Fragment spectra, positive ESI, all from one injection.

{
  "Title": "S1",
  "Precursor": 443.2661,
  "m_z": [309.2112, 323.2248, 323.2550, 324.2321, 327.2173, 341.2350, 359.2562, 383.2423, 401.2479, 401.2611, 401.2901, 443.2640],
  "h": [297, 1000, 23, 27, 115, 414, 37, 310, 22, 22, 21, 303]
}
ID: No confident match or formula. Observed at 196 s.

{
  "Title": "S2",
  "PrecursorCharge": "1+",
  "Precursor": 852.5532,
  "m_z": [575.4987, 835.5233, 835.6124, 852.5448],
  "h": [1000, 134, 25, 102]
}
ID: [M+NH4]+ of PI 34:2, C43H79O13P (rule-based lipid annotation). Observed at 316 s.

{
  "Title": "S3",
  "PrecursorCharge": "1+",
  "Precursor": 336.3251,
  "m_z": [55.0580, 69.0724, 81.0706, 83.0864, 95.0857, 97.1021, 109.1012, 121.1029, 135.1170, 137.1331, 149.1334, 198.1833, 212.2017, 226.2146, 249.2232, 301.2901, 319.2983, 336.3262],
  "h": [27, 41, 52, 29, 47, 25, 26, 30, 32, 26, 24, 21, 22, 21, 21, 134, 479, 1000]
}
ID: Fragment formulas: 319.2983 C22H39O+, 301.2901 C22H37+. The ion is C22H42NO+. (p = 0.99). Observed at 237 s.

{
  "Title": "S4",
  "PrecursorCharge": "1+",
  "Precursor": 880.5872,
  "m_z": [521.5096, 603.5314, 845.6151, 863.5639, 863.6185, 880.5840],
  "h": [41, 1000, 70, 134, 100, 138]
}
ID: PI 36:2, C45H83O13P, [M+NH4]+; phosphatidylinositol by its class-specific fragments. Observed at 354 s.

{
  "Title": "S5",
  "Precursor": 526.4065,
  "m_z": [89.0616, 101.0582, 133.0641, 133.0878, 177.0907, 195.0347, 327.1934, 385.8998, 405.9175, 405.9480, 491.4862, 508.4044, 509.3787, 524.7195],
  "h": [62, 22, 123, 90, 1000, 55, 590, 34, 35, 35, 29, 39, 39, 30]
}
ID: Not annotated. Observed at 264 s.

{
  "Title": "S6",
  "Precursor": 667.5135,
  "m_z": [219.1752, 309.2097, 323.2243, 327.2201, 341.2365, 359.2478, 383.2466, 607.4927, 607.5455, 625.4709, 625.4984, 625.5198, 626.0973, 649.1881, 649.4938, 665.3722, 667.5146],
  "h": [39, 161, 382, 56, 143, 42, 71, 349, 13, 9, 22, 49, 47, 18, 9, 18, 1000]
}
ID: Unassigned. Observed at 196 s.

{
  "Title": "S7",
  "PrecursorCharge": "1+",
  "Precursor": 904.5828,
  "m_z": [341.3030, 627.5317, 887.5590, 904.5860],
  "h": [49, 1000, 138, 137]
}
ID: Likely formula C47H83O13P ([M+NH4]+, ion C47H87NO13P+). Likely class: Glycerophospholipids. (p = 0.99). Observed at 354 s.

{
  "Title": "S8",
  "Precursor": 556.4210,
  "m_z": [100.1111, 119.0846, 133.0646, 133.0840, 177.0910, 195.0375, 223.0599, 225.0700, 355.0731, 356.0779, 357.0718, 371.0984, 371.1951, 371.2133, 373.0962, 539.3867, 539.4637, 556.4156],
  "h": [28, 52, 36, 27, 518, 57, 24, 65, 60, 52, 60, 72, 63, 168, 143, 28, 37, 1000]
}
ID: Not annotated. Observed at 225 s.

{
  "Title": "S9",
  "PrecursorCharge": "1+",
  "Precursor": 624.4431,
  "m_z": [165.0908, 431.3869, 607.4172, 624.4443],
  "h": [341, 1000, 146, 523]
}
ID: Main product ions: 431.3869 C29H51O2+, 165.0908 C10H13O2+. Likely formula C35H58O8 ([M+NH4]+, ion C35H62NO8+). Likely class: Prenol lipids. (p = 1.00). Observed at 188 s.
Possible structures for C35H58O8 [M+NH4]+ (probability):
- Cc1c(C)c2c(c(C)c1OC1OC(C(=O)O)C(O)C(O)C1O)CCC(C)(CCCC(C)CCCC(C)CCCC(C)C)O2 (in silico), p=23%
- other, p=77%

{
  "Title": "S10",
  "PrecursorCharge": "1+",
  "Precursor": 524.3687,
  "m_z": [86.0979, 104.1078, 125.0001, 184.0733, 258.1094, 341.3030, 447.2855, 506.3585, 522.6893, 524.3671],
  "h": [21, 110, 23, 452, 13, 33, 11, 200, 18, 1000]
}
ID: Assigned ions: 506.3585 C26H53NO6P+, 184.0733 C5H15NO4P+, 125.0001 C2H6O4P+, 104.1078 C5H14NO+. Level 3: LPC 18:0 | C26H54NO7P | [M+H]+. Observed at 149 s.

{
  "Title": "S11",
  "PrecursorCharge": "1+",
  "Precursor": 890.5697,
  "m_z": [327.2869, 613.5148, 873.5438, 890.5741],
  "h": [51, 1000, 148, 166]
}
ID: Likely formula C46H81O13P ([M+NH4]+, ion C46H85NO13P+). Likely class: Glycerophospholipids. (p = 0.99). Observed at 336 s.

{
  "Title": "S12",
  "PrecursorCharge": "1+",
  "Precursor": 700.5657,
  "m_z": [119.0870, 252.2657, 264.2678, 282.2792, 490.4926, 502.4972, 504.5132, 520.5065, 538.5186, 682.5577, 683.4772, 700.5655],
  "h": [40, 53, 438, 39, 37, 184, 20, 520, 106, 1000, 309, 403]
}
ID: Fragments: 538.5186 C34H68NO3+, 520.5065 C34H66NO2+, 502.4972 C34H64NO+, 264.2678 C18H34N+. hexosylceramide; HexCer 18:1;O2/16:0; C40H77NO8; [M+H]+. Observed at 375 s.

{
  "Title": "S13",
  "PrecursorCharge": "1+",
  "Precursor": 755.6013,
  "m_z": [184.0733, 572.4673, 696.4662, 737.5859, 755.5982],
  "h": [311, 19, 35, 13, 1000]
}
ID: [M+H]+ of SM 38:3;O2, C43H83N2O6P (rule-based lipid annotation). Observed at 376 s.

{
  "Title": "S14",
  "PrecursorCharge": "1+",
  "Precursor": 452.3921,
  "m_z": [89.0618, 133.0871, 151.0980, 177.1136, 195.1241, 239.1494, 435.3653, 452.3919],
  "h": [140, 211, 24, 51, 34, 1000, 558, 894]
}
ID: Likely formula C24H50O6 ([M+NH4]+, ion C24H54NO6+). Likely class: Organooxygen compounds. (p = 0.98). Observed at 161 s.
Possible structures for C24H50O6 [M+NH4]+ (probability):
- CCCCCCCCCCCCCCOCCOCCOCCOCCOCCO, p=43%
- CCCCCCCCCCCCC(C)OCCOCCOCCOCCOCCO (in silico), p=5%
- other, p=52%

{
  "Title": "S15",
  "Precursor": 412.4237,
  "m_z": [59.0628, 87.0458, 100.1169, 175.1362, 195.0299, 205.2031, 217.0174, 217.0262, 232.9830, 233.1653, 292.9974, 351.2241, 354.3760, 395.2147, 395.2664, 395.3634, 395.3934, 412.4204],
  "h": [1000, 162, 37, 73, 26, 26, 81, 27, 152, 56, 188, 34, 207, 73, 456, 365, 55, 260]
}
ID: Unassigned. Observed at 309 s.

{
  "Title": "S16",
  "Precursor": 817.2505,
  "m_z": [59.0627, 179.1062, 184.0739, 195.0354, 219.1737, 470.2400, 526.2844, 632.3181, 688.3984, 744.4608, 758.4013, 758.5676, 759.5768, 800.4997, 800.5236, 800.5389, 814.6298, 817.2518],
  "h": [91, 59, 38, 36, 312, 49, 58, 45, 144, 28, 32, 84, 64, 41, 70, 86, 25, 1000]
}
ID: No annotation. Observed at 339 s.

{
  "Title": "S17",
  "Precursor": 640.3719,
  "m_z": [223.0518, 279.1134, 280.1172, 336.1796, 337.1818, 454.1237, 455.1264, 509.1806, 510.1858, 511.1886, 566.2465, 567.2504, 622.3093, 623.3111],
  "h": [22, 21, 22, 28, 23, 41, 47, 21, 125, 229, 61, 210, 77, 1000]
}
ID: Unassigned. Observed at 292 s.

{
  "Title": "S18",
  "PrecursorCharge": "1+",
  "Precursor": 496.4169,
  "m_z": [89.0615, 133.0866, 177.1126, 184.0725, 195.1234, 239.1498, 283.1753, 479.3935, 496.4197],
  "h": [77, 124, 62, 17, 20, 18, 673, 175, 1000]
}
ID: Main product ions: 479.3935 C26H55O7+, 283.1753 C12H27O7+. Likely formula C26H54O7 ([M+NH4]+, ion C26H58NO7+). Likely class: Organooxygen compounds. (p = 0.99). Observed at 151 s.
Possible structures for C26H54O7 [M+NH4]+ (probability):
- 3,6,9,12,15,18-Hexaoxadotriacontan-1-ol, CCCCCCCCCCCCCCOCCOCCOCCOCCOCCOCCO, p=30%
- CCCCCCCCCCCCC(C)OCCOCCOCCOCCOCCOCCO (in silico), p=7%
- other, p=63%

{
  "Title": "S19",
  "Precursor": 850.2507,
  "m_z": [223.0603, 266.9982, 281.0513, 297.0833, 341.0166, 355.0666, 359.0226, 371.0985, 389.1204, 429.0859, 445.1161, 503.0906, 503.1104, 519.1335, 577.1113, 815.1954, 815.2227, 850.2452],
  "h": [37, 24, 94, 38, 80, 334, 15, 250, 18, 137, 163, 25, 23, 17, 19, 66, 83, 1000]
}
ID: Not annotated. Observed at 374 s.

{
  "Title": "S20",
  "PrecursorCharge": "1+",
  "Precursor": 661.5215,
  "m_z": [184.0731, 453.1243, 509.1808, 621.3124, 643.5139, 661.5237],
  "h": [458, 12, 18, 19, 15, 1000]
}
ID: Fragments are those of a sphingomyelin. Mass fits SM 31:1;O2, C36H73N2O6P, as [M+H]+. Observed at 294 s.

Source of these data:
Source: Homo sapiens
Material: serum
Time: 3 months
Clinical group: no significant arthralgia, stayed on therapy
Treatment: aromatase inhibitor therapy
Method: positive mode
Project: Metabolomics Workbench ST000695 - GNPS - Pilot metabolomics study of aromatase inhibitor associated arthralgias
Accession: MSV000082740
